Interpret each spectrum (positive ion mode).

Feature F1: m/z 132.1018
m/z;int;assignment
86.097;253;C5H12N+ (CH2O2 lost)
87.100;84;
113.962;83;
132.102;1000;C6H14NO2+ precursor
Assignment: Ion C6H14NO2+, likely [M+H]+ of C6H13NO2; structure open. Class: Carboxylic acids and derivatives. (p = 1.00). Retention 4.8 min.
Candidates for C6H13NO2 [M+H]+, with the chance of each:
- Leucine, CC(C)CC(N)C(=O)O 0.31
- Isoleucine, CCC(C)C(N)C(=O)O 0.07
- something else 0.62

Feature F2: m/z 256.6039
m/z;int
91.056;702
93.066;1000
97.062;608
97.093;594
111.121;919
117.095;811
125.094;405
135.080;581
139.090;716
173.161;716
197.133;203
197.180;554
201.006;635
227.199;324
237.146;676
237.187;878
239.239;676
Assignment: Not annotated. Retention 5.2 min.

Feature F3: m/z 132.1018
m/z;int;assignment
86.098;421;C5H12N+ (CH2O2 lost)
87.101;127;
116.070;158;C5H10NO2+ (CH4 lost)
132.101;1000;C6H14NO2+ precursor
Assignment: Ion C6H14NO2+, likely [M+H]+ of C6H13NO2; structure open. Class: Carboxylic acids and derivatives. (p = 0.97). Retention 6.5 min.
Candidates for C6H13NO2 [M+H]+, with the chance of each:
- Leucine, CC(C)CC(N)C(=O)O 0.30
- Isoleucine, CCC(C)C(N)C(=O)O 0.04
- 3-aminopentan-3-yl formate, CCC(N)(CC)OC=O 0.03
- something else 0.63

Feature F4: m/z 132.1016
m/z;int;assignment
86.095;219;C5H12N+ (CH2O2 lost)
87.098;62;
121.966;55;
132.102;1000;C6H14NO2+ precursor
Assignment: Ion C6H14NO2+, likely [M+H]+ of C6H13NO2; structure open. Class: Carboxylic acids and derivatives. (p = 0.94). Retention 7.0 min.
Candidates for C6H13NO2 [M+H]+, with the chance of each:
- Isoleucine, CCC(C)C(N)C(=O)O 0.30
- Leucine, CC(C)CC(N)C(=O)O 0.05
- something else 0.65

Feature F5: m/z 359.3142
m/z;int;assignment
75.046;35;
81.067;30;
83.087;43;C6H11+
85.104;43;
95.085;155;C7H11+
97.104;29;
109.099;45;C8H13+
123.097;24;
123.125;34;
125.114;27;
137.133;19;
151.149;52;C11H19+
169.205;48;
190.895;26;
193.207;26;
198.226;30;
249.263;21;
267.200;29;
267.267;1000;C18H35O+ (C3H8O3 lost)
268.272;127;
285.275;77;C18H37O2+ (C3H6O2 lost)
286.264;22;
304.263;31;
307.320;35;
341.306;907;C21H41O3+ (H2O lost)
342.253;19;
342.291;145;
357.223;28;
Assignment: Composition C21H43O4+; not identified further. Class: Glycerolipids. (p = 1.00). Retention 7.9 min.

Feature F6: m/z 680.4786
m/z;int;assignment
207.140;68;
225.931;81;
254.994;51;
267.336;48;
293.198;48;
327.078;226;
383.137;151;C22H24O4P+
439.204;426;C26H32O4P+
440.148;66;
440.200;66;C25H31NO4P+
441.211;77;
451.155;49;
495.266;611;C30H40O4P+
496.197;67;
496.265;224;C29H39NO4P+
497.271;144;
531.382;61;
551.326;325;C34H48O4P+
552.338;221;
570.302;50;
607.329;67;
607.397;353;C38H56O4P+ (C4H11N lost)
608.396;162;
663.355;52;
663.454;1000;C42H64O4P+ (NH3 lost)
664.449;316;C41H63NO4P+ (CH4 lost)
665.441;95;
666.469;51;C41H65NO4P+ (CH2 lost)
Assignment: Composition C42H67NO4P+; not identified further. Class: Organic phosphoric acids and derivatives. (p = 0.94). Retention 9.1 min.

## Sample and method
Organism: Staphylococcus epidermidis
Mass spectrometer: maXis
Medium: Tryptic Soy Broth
Extract: methanol
Material: bacterial culture supernatant extract
Setting: healthy human skin isolate
Dataset: Staphylococcus healthy skin isolates
